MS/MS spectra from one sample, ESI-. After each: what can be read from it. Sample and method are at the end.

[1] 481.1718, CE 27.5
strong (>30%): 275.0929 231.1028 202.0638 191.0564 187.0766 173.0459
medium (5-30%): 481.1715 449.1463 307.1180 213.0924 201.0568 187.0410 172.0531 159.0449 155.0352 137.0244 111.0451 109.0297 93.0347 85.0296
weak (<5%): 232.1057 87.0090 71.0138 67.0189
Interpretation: C23H29O11-; most likely C23H30O11 as [M-H]-. No structure assigned. Class: Organooxygen compounds. Estimated probability 0.95.
Fragment ions: 67.0189 C4H3O- | 71.0138 C3H3O2- | 85.0296 C4H5O2- | 87.0090 C3H3O3- | 93.0347 C6H5O- | 109.0297 C6H5O2- | 111.0451 C6H7O2- | 137.0244 C7H5O3- | 155.0352 C7H7O4- | 159.0449 C10H7O2- | 173.0459 C7H9O5- | 187.0410 C11H7O3- | 187.0766 C12H11O2- | 191.0564 C7H11O6- | 201.0568 C12H9O3- | 202.0638 C12H10O3-• | 213.0924 C14H13O2- | 231.1028 C14H15O3- | 275.0929 C15H15O5- | 449.1463 C22H25O10- | 481.1715 C23H29O11- (precursor)

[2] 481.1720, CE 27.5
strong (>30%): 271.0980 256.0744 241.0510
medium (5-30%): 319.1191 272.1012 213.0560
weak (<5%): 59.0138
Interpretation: C23H29O11-; most likely C23H30O11 as [M-H]-. No structure assigned. Class: Stilbenes. Estimated probability 0.92.
Ranked candidates for C23H30O11 [M-H]-: COc1cc(C(CO)C(O)c2ccc(OC3OC(CO)C(O)C(O)C3O)c(OC)c2)ccc1O, p=0.19 | COc1cc(C(O)C(CO)c2ccc(OC3OC(CO)C(O)C(O)C3O)c(OC)c2)ccc1O (in silico), p=0.07 | not listed, p=0.74
Fragment ions: 59.0138 C2H3O2- | 213.0560 C13H9O3- | 241.0510 C14H9O4- | 256.0744 C15H12O4-• | 271.0980 C16H15O4- | 319.1191 C17H19O6-

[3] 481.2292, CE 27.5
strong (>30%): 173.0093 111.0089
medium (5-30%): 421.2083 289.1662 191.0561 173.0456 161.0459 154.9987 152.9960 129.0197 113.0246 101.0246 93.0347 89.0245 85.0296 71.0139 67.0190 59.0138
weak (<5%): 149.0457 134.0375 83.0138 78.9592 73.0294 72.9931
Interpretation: Ion formula C21H37O12-; adduct and structure open. Estimated probability 0.97.
Fragment ions: 59.0138 C2H3O2- | 67.0190 C4H3O- | 71.0139 C3H3O2- | 72.9931 C2HO3- | 73.0294 C3H5O2- | 83.0138 C4H3O2- | 85.0296 C4H5O2- | 89.0245 C3H5O3- | 93.0347 C6H5O- | 101.0246 C4H5O3- | 111.0089 C5H3O3- | 113.0246 C5H5O3- | 129.0197 C5H5O4- | 149.0457 C5H9O5- | 161.0459 C6H9O5- | 173.0093 C6H5O6- | 173.0456 C7H9O5- | 191.0561 C7H11O6- | 289.1662 C14H25O6- | 421.2083 C19H33O10-

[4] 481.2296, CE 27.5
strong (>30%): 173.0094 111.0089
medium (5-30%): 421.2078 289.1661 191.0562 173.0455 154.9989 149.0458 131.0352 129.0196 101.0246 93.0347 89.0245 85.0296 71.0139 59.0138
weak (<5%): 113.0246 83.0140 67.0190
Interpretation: Ion formula C21H37O12-; adduct and structure open. Estimated probability 0.97.
Fragment ions: 59.0138 C2H3O2- | 67.0190 C4H3O- | 71.0139 C3H3O2- | 83.0140 C4H3O2- | 85.0296 C4H5O2- | 89.0245 C3H5O3- | 93.0347 C6H5O- | 101.0246 C4H5O3- | 111.0089 C5H3O3- | 113.0246 C5H5O3- | 129.0196 C5H5O4- | 131.0352 C5H7O4- | 149.0458 C5H9O5- | 173.0094 C6H5O6- | 173.0455 C7H9O5- | 191.0562 C7H11O6- | 289.1661 C14H25O6- | 421.2078 C19H33O10-

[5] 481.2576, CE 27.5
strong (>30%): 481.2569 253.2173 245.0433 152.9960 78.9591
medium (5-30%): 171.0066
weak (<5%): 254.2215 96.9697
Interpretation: Fragments are those of a lysophosphatidylglycerol. Mass fits LPG 16:1, C22H43O9P, as [M-H]-.
Fragment ions: 78.9591 O3P- | 96.9697 H2O4P- | 152.9960 C3H6O5P- | 171.0066 C3H8O6P- | 245.0433 C6H14O8P- | 253.2173 C16H29O2- | 481.2569 C22H42O9P- (precursor)

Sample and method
Study organism: Phyllostachys edulis
Mass spectrometer: Q Exactive
Dataset: Reference metabolome of Phyllostachys edulis, several tissues, redundant spectra removed
